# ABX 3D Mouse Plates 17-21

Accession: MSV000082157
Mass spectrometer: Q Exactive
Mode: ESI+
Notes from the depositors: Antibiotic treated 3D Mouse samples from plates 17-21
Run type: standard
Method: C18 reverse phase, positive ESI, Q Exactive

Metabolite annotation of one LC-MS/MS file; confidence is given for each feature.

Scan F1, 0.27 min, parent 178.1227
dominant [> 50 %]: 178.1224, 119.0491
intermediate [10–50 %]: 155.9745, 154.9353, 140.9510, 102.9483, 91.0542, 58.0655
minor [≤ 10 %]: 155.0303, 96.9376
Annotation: Ion formula C11H16NO+; adduct and structure open.
Structure candidates for C11H16NO [M]+, most likely first: trimethyl(phenacyl)azanium, C[N+](C)(C)CC(=O)c1ccccc1 (0.23); (3-formylphenyl)methyl-trimethylazanium, C[N+](C)(C)Cc1cccc(C=O)c1 (0.18); (2-formylphenyl)methyl-trimethylazanium, C[N+](C)(C)Cc1ccccc1C=O (0.17); (4-formylphenyl)methyl-trimethylazanium, C[N+](C)(C)Cc1ccc(C=O)cc1 (0.04); something else (0.38)
Assigned peaks: m/z 58.0655 C3H8N+; m/z 91.0542 C7H7+ (loss of C4H9NO); m/z 119.0491 C8H7O+ (loss of C3H9N); m/z 178.1224 C11H16NO+ (precursor)

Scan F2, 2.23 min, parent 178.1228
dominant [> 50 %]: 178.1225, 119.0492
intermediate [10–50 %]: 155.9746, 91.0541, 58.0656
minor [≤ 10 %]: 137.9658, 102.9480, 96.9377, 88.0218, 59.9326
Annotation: Ion formula C11H16NO+; adduct and structure open.
Structure candidates for C11H16NO [M]+, most likely first: trimethyl(phenacyl)azanium, C[N+](C)(C)CC(=O)c1ccccc1 (0.23); (3-formylphenyl)methyl-trimethylazanium, C[N+](C)(C)Cc1cccc(C=O)c1 (0.18); (2-formylphenyl)methyl-trimethylazanium, C[N+](C)(C)Cc1ccccc1C=O (0.17); (4-formylphenyl)methyl-trimethylazanium, C[N+](C)(C)Cc1ccc(C=O)cc1 (0.04); something else (0.38)
Assigned peaks: m/z 58.0656 C3H8N+; m/z 91.0541 C7H7+ (loss of C4H9NO); m/z 119.0492 C8H7O+ (loss of C3H9N); m/z 178.1225 C11H16NO+ (precursor)

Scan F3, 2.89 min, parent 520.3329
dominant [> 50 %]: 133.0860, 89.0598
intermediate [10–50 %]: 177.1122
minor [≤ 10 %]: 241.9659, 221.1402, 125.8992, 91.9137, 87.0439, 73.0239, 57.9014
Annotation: Level 2: undecaethylene glycol | C22H46O12 | [M+NH4]+ | OCCOCCOCCOCCOCCOCCOCCOCCOCCOCCOCCO.
Assigned peaks: m/z 87.0439 C4H7O2+; m/z 89.0598 C4H9O2+; m/z 133.0860 C6H13O3+; m/z 177.1122 C8H17O4+

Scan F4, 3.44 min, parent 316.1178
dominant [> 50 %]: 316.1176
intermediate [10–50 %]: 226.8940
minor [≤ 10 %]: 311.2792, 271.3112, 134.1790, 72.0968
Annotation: No confident match or formula.

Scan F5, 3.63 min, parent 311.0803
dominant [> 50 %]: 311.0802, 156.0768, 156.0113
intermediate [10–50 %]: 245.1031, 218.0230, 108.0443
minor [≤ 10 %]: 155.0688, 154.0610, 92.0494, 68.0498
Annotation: [M+H]+ of Sulfadimethoxine (C12H14N4O4S); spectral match. COc1cc(NS(=O)(=O)c2ccc(N)cc2)nc(OC)n1 Could also be Sulfadoxine (COc1ncnc(NS(=O)(=O)c2ccc(N)cc2)c1OC).
Assigned peaks: m/z 92.0494 C6H6N+; m/z 108.0443 C6H6NO+; m/z 154.0610 C6H8N3O2+; m/z 156.0113 C6H6NO2S+; m/z 156.0768 C6H10N3O2+; m/z 218.0230 C6H8N3O4S+ (loss of C6H7N); m/z 245.1031 C12H13N4O2+ (loss of H2O2S); m/z 311.0802 C12H15N4O4S+ (precursor)

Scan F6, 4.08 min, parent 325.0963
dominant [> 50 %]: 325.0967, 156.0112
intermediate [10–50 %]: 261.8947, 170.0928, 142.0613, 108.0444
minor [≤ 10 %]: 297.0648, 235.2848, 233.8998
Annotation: Likely formula C13H16N4O4S ([M+H]+, ion C13H17N4O4S+).
Structure candidates for C13H16N4O4S [M+H]+, most likely first: CCOc1nc(NS(=O)(=O)c2ccc(N)cc2)cc(OC)n1 (in silico) (0.09); CCOc1cc(NS(=O)(=O)c2ccc(N)cc2)nc(OC)n1 (in silico) (0.05); CCOc1cc(OC)nc(NS(=O)(=O)c2ccc(N)cc2)n1 (in silico) (0.03); something else (0.83)
Assigned peaks: m/z 108.0444 C6H6NO+; m/z 142.0613 C5H8N3O2+; m/z 156.0112 C6H6NO2S+; m/z 170.0928 C7H12N3O2+; m/z 297.0648 C11H13N4O4S+ (loss of C2H4); m/z 325.0967 C13H17N4O4S+ (precursor)

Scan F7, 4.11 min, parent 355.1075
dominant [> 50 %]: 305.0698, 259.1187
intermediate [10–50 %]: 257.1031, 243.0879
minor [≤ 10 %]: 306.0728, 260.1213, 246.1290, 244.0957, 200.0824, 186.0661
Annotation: Likely formula C14H18N4O5S ([M+H]+, ion C14H19N4O5S+).
Assigned peaks: m/z 186.0661 C10H8N3O+; m/z 200.0824 C11H10N3O+; m/z 243.0879 C12H11N4O2+; m/z 257.1031 C13H13N4O2+ (loss of CH6O3S); m/z 259.1187 C13H15N4O2+ (loss of CH4O3S); m/z 305.0698 C13H13N4O3S+ (loss of CH6O2)

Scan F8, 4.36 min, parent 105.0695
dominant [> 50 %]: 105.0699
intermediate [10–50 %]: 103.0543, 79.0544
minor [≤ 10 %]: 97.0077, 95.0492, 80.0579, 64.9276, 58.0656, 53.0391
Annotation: Ion formula C8H9+; adduct and structure open.
Assigned peaks: m/z 53.0391 C4H5+ (loss of C4H4); m/z 79.0544 C6H7+ (loss of C2H2); m/z 105.0699 C8H9+ (precursor)

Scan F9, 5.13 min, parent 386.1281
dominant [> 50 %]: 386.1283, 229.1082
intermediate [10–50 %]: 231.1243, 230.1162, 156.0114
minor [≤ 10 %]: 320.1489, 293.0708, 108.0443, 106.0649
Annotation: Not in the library, but it fragments like Sulfapyrazole (Cc1cc(NS(=O)(=O)c2ccc(N)cc2)n(-c2ccccc2)n1) offset by +57.0215 = +C2H3NO. So [M+H]+ of C18H19N5O3S. Treat the relationship as a lead only.
Assigned peaks: m/z 106.0649 C7H8N+; m/z 108.0443 C6H6NO+; m/z 156.0114 C6H6NO2S+; m/z 229.1082 C12H13N4O+; m/z 230.1162 C12H14N4O+•; m/z 231.1243 C12H15N4O+; m/z 293.0708 C12H13N4O3S+ (loss of C6H7N); m/z 386.1283 C18H20N5O3S+ (precursor)

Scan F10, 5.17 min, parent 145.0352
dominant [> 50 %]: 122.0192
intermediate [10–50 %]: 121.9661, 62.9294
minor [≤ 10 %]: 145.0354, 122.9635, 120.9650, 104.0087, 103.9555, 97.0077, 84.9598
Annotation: No annotation.

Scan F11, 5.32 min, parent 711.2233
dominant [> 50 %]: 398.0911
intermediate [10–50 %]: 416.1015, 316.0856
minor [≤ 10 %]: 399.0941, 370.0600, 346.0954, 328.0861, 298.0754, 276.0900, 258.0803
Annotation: No annotation.

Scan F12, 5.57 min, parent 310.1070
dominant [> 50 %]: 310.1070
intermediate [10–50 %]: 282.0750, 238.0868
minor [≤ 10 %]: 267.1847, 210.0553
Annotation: Ion formula C18H16NO4+; adduct and structure open.
Structure candidates for C18H15NO4 [M+H]+, most likely first: ethyl 4-(1,3-dioxo-4H-isoquinolin-2-yl)benzoate, CCOC(=O)c1ccc(N2C(=O)Cc3ccccc3C2=O)cc1 (0.06); ethyl 2-(4-hydroxyphenyl)-4-oxoquinoline-1-carboxylate, CCOC(=O)n1c(-c2ccc(O)cc2)cc(=O)c2ccccc21 (0.03); ethyl N-(2-oxo-3-phenylchromen-7-yl)carbamate, CCOC(=O)Nc1ccc2cc(-c3ccccc3)c(=O)oc2c1 (0.03); something else (0.88)
Assigned peaks: m/z 210.0553 C13H8NO2+; m/z 238.0868 C15H12NO2+ (loss of C3H4O2); m/z 282.0750 C16H12NO4+ (loss of C2H4); m/z 310.1070 C18H16NO4+ (precursor)

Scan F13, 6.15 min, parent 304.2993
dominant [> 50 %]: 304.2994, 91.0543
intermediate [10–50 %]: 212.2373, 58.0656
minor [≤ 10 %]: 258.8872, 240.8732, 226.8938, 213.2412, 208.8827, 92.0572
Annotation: Benzododecinium, CCCCCCCCCCCC[N+](C)(C)Cc1ccccc1 or a close isomer (C21H38N, [M]+).
Structure candidates for C21H38N [M]+, most likely first: Benzododecinium, CCCCCCCCCCCC[N+](C)(C)Cc1ccccc1 (0.95); something else (0.05)
Assigned peaks: m/z 58.0656 C3H8N+; m/z 91.0543 C7H7+; m/z 212.2373 C14H30N+ (loss of C7H8); m/z 304.2994 C21H38N+ (precursor)

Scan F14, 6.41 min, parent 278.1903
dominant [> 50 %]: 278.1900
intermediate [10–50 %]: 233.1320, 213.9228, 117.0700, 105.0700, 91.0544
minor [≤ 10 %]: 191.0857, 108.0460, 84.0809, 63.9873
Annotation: Ion formula C20H24N+; adduct and structure open.
Assigned peaks: m/z 84.0809 C5H10N+; m/z 91.0544 C7H7+; m/z 105.0700 C8H9+; m/z 117.0700 C9H9+; m/z 191.0857 C15H11+ (loss of C5H13N); m/z 233.1320 C18H17+ (loss of C2H7N); m/z 278.1900 C20H24N+ (precursor)

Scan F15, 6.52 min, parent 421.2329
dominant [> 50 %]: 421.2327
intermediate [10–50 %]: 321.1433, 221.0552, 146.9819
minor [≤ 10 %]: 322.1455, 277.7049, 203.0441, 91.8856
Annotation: Likely formula C18H39O7P ([M+Na]+, ion C18H39NaO7P+).
Structure candidates for C18H39O7P [M+Na]+, most likely first: Tri(butoxyethyl)phosphate, CCCCOCCOP(=O)(OCCOCCCC)OCCOCCCC (0.17); something else (0.83)
Assigned peaks: m/z 146.9819 C2H5NaO4P+; m/z 203.0441 C6H13NaO4P+; m/z 221.0552 C6H15NaO5P+; m/z 321.1433 C12H27NaO6P+; m/z 421.2327 C18H39NaO7P+ (precursor)

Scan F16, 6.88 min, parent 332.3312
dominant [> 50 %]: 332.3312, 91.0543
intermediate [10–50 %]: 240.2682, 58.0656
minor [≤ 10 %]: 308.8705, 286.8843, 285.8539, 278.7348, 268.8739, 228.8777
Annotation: Benzyl-dimethyl-tetradecylammonium, CCCCCCCCCCCCCC[N+](C)(C)Cc1ccccc1 or a close isomer (C23H42N, [M]+). Likely class: Benzene and substituted derivatives.
Structure candidates for C23H42N [M]+, most likely first: Benzyl-dimethyl-tetradecylammonium, CCCCCCCCCCCCCC[N+](C)(C)Cc1ccccc1 (0.94); something else (0.06)
Assigned peaks: m/z 58.0656 C3H8N+; m/z 91.0543 C7H7+; m/z 240.2682 C16H34N+ (loss of C7H8); m/z 332.3312 C23H42N+ (precursor)

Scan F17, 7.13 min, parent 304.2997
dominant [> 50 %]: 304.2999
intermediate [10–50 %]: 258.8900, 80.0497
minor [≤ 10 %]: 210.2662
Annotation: Ion formula C21H38N+; adduct and structure open. Likely class: Pyridines and derivatives.
Assigned peaks: m/z 80.0497 C5H6N+; m/z 304.2999 C21H38N+ (precursor)

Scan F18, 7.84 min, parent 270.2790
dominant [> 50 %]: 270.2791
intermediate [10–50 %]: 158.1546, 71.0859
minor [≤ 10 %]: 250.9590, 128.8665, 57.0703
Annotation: Likely formula C17H35NO ([M+H]+, ion C17H36NO+).
Structure candidates for C17H35NO [M+H]+, most likely first: N,N-bis(2-ethylhexyl)formamide, CCCCC(CC)CN(C=O)CC(CC)CCCC (0.28); N,N-dioctylformamide, CCCCCCCCN(C=O)CCCCCCCC (0.06); N-octylnonanamide, CCCCCCCCNC(=O)CCCCCCCC (0.04); something else (0.62)
Assigned peaks: m/z 57.0703 C4H9+; m/z 71.0859 C5H11+; m/z 158.1546 C9H20NO+; m/z 270.2791 C17H36NO+ (precursor)

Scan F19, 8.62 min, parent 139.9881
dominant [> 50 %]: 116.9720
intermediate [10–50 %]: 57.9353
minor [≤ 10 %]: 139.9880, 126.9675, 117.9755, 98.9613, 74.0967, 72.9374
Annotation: No confident match or formula.

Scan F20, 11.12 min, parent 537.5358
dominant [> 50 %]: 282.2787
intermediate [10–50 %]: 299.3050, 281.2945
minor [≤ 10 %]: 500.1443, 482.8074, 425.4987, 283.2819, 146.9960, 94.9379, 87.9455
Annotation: Likely formula C34H68N2O2 ([M+H]+, ion C34H69N2O2+).
Structure candidates for C34H68N2O2 [M+H]+, most likely first: N-[2-(hexadecanoylamino)ethyl]hexadecanamide, CCCCCCCCCCCCCCCC(=O)NCCNC(=O)CCCCCCCCCCCCCCC (0.57); something else (0.43)
Assigned peaks: m/z 281.2945 C18H37N2+; m/z 282.2787 C18H36NO+; m/z 299.3050 C18H39N2O+

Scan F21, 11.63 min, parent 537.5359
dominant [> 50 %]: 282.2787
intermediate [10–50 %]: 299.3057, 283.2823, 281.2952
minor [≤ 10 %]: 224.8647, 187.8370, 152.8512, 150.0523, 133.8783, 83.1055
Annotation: Likely formula C34H68N2O2 ([M+H]+, ion C34H69N2O2+).
Structure candidates for C34H68N2O2 [M+H]+, most likely first: N-[2-(hexadecanoylamino)ethyl]hexadecanamide, CCCCCCCCCCCCCCCC(=O)NCCNC(=O)CCCCCCCCCCCCCCC (0.58); something else (0.42)
Assigned peaks: m/z 281.2952 C18H37N2+; m/z 282.2787 C18H36NO+; m/z 299.3057 C18H39N2O+

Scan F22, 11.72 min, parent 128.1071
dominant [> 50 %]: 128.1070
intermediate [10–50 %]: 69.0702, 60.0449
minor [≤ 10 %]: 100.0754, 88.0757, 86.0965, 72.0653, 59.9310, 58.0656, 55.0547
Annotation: Ion formula C7H14NO+; adduct and structure open.
Structure candidates for C7H13NO [M+H]+, most likely first: N-cyclopentylacetamide, CC(=O)NC1CCCC1 (0.17); 2,4,4-trimethyl-5,6-dihydro-1,3-oxazine, CC1=NC(C)(C)CCO1 (0.04); something else (0.79)
Assigned peaks: m/z 58.0656 C3H8N+ (loss of C4H6O); m/z 60.0449 C2H6NO+ (loss of C5H8); m/z 69.0702 C5H9+ (loss of C2H5NO); m/z 86.0965 C5H12N+ (loss of C2H2O); m/z 88.0757 C4H10NO+ (loss of C3H4); m/z 100.0754 C5H10NO+ (loss of C2H4); m/z 128.1070 C7H14NO+ (precursor)

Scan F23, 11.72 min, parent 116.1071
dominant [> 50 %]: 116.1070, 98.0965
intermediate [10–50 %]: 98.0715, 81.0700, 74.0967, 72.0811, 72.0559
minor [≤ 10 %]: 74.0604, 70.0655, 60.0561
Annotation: Ion formula C6H14NO+; adduct and structure open.
Assigned peaks: m/z 70.0655 C4H8N+ (loss of C2H6O); m/z 72.0811 C4H10N+ (loss of C2H4O); m/z 74.0604 C3H8NO+ (loss of C3H6); m/z 74.0967 C4H12N+ (loss of C2H2O); m/z 81.0700 C6H9+ (loss of H2O + NH3); m/z 98.0965 C6H12N+ (loss of H2O); m/z 116.1070 C6H14NO+ (precursor)

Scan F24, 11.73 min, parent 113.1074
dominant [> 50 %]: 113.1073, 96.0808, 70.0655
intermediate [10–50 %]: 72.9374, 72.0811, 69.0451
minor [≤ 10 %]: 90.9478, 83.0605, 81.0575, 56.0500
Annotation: Likely formula C6H12N2 ([M+H]+, ion C6H13N2+).
Structure candidates for C6H12N2 [M+H]+, most likely first: 2,4,5-trimethyl-2,3-dihydro-1H-imidazole, CC1=C(C)NC(C)N1 (0.06); 5,6-dimethyl-1,2,3,6-tetrahydropyrazine, CC1=NCCNC1C (0.06); something else (0.88)
Assigned peaks: m/z 69.0451 C3H5N2+ (loss of C3H8); m/z 70.0655 C4H8N+ (loss of C2H5N); m/z 72.0811 C4H10N+ (loss of C2H3N); m/z 83.0605 C4H7N2+ (loss of C2H6); m/z 96.0808 C6H10N+ (loss of NH3); m/z 113.1073 C6H13N2+ (precursor)

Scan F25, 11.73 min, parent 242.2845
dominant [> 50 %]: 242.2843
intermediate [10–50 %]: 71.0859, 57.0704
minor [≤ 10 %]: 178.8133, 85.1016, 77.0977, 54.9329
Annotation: Ion formula C16H36N+; adduct and structure open. Likely class: Organonitrogen compounds.
Assigned peaks: m/z 57.0704 C4H9+; m/z 71.0859 C5H11+; m/z 85.1016 C6H13+; m/z 242.2843 C16H36N+ (precursor)

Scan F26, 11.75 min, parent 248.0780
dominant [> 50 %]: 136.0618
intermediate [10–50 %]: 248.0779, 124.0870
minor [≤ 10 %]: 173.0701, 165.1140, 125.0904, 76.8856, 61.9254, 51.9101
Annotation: Tentative composition C10H10N5O3+.
Assigned peaks: m/z 136.0618 C5H6N5+; m/z 248.0779 C10H10N5O3+ (precursor)

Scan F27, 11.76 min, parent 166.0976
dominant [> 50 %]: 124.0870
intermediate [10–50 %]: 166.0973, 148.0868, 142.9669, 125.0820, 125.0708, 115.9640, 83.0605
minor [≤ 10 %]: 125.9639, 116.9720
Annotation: Likely formula C8H11N3O ([M+H]+, ion C8H12N3O+).
Assigned peaks: m/z 83.0605 C4H7N2+ (loss of C4H5NO); m/z 124.0870 C6H10N3+ (loss of C2H2O); m/z 125.0708 C6H9N2O+ (loss of C2H3N); m/z 148.0868 C8H10N3+ (loss of H2O); m/z 166.0973 C8H12N3O+ (precursor)

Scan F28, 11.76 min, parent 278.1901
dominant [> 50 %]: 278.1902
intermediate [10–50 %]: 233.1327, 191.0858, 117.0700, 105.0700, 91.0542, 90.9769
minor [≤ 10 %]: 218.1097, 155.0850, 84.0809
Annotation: Ion formula C20H24N+; adduct and structure open. Likely class: Dibenzocycloheptenes.
Assigned peaks: m/z 84.0809 C5H10N+; m/z 91.0542 C7H7+; m/z 105.0700 C8H9+; m/z 117.0700 C9H9+; m/z 155.0850 C12H11+; m/z 191.0858 C15H11+ (loss of C5H13N); m/z 218.1097 C17H14+•; m/z 233.1327 C18H17+ (loss of C2H7N); m/z 278.1902 C20H24N+ (precursor)

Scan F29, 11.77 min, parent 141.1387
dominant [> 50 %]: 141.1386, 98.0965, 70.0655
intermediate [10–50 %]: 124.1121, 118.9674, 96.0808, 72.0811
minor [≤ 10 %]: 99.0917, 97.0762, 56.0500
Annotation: Likely formula C8H16N2 ([M+H]+, ion C8H17N2+).
Assigned peaks: m/z 56.0500 C3H6N+ (loss of C5H11N); m/z 70.0655 C4H8N+ (loss of C4H9N); m/z 72.0811 C4H10N+ (loss of C4H7N); m/z 96.0808 C6H10N+ (loss of C2H7N); m/z 97.0762 C5H9N2+ (loss of C3H8); m/z 98.0965 C6H12N+ (loss of C2H5N); m/z 99.0917 C5H11N2+ (loss of C3H6); m/z 124.1121 C8H14N+ (loss of NH3); m/z 141.1386 C8H17N2+ (precursor)

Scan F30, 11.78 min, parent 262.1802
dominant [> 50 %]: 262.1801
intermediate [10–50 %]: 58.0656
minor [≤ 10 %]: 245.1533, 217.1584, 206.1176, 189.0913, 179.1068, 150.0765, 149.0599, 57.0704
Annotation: Ion formula C16H24NO2+; adduct and structure open.
Assigned peaks: m/z 57.0704 C4H9+; m/z 58.0656 C3H8N+; m/z 149.0599 C9H9O2+; m/z 189.0913 C12H13O2+ (loss of C4H11N); m/z 206.1176 C12H16NO2+ (loss of C4H8); m/z 245.1533 C16H21O2+ (loss of NH3); m/z 262.1801 C16H24NO2+ (precursor)

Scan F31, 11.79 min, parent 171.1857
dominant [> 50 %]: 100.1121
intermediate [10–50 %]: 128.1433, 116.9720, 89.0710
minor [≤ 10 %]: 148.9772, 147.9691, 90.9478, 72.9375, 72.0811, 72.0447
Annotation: Ion formula C10H23N2+; adduct and structure open.
Assigned peaks: m/z 72.0811 C4H10N+ (loss of C6H13N); m/z 100.1121 C6H14N+ (loss of C4H9N); m/z 128.1433 C8H18N+ (loss of C2H5N)

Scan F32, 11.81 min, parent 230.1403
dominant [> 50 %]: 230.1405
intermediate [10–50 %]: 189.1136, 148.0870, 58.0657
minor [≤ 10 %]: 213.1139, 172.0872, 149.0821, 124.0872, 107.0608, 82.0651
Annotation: Ion formula C12H16N5+; adduct and structure open. Likely class: Diazines.
Assigned peaks: m/z 58.0657 C3H8N+; m/z 82.0651 C5H8N+; m/z 107.0608 C6H7N2+; m/z 124.0872 C6H10N3+; m/z 148.0870 C8H10N3+ (loss of C4H6N2); m/z 149.0821 C7H9N4+ (loss of C5H7N); m/z 172.0872 C10H10N3+ (loss of C2H6N2); m/z 189.1136 C10H13N4+ (loss of C2H3N); m/z 213.1139 C12H13N4+ (loss of NH3); m/z 230.1405 C12H16N5+ (precursor)
